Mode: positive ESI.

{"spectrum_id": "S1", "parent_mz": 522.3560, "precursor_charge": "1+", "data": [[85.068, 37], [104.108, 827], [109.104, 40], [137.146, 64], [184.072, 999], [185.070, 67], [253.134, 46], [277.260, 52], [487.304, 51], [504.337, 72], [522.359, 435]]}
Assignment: The ion is C26H53NO7P+. RT = 16.9 min.
Annotated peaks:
- 522.359 C26H53NO7P+ (precursor)
- 184.072 C5H15NO4P+
- 104.108 C5H14NO+

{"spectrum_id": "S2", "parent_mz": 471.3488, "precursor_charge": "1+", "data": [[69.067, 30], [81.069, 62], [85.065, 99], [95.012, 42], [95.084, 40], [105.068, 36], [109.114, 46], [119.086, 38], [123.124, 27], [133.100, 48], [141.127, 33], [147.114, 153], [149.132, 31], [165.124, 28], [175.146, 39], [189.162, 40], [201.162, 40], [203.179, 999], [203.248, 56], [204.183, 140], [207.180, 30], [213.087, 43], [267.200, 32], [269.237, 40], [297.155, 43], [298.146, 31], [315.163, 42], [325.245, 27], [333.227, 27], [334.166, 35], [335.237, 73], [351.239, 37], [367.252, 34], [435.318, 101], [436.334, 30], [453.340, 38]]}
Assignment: The ion is C30H47O4+. RT = 19.0 min.
Structure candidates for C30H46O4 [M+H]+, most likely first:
- Gypsogenin, CC1(C)CCC2(C(=O)O)CCC3(C)C(=CCC4C5(C)CCC(O)C(C)(C=O)C5CCC43C)C2C1: 0.11
- none of these: 0.89
Annotated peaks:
- 315.163 C19H23O4+ loss of C11H24
- 203.179 C15H23+
- 201.162 C15H21+
- 189.162 C14H21+
- 133.100 C10H13+
- 95.012 C5H3O2+
- 85.065 C5H9O+
- 81.069 C6H9+

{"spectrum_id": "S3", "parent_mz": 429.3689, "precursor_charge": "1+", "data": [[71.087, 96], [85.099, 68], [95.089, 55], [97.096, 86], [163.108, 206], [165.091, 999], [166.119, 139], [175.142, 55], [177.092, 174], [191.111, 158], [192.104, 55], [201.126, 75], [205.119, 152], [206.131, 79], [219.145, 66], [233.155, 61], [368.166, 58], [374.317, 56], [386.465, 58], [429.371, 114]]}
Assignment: The ion is C29H49O2+. RT = 25.6 min.
Structure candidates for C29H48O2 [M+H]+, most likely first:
- Cc1c(C)c2c(c(C)c1O)CCC(C)(C=CCC(C)CCCC(C)CCCC(C)C)O2: 0.26
- none of these: 0.74
Annotated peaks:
- 429.371 C29H49O2+ (precursor)
- 233.155 C15H21O2+ loss of C14H28
- 201.126 C14H17O+
- 177.092 C11H13O2+
- 165.091 C10H13O2+
- 71.087 C5H11+

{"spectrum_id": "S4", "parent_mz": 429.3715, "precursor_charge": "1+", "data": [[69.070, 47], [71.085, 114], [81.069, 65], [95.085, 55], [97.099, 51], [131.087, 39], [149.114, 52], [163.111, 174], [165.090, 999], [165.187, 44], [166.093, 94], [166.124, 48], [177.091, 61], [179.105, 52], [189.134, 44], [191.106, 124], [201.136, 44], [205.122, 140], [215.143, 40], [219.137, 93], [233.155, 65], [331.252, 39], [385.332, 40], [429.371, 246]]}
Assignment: The ion is C29H49O2+. RT = 25.6 min.
Structure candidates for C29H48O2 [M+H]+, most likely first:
- Cc1c(C)c2c(c(C)c1O)CCC(C)(C=CCC(C)CCCC(C)CCCC(C)C)O2: 0.26
- none of these: 0.74
Annotated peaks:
- 429.371 C29H49O2+ (precursor)
- 233.155 C15H21O2+ loss of C14H28
- 219.137 C14H19O2+
- 215.143 C15H19O+
- 205.122 C13H17O2+
- 191.106 C12H15O2+
- 179.105 C11H15O2+
- 177.091 C11H13O2+
- 165.090 C10H13O2+
- 163.111 C11H15O+
- 95.085 C7H11+
- 81.069 C6H9+
- 71.085 C5H11+
- 69.070 C5H9+

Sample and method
Organism or sample type: Myoporum montanum
Acquired on: micrOTOF-Q II
Study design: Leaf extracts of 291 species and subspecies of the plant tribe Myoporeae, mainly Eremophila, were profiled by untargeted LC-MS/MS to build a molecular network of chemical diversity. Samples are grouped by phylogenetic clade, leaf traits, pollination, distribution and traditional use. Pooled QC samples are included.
Setting: widespread
Phylogenetic clade: ag
Material: leaf extract
Project: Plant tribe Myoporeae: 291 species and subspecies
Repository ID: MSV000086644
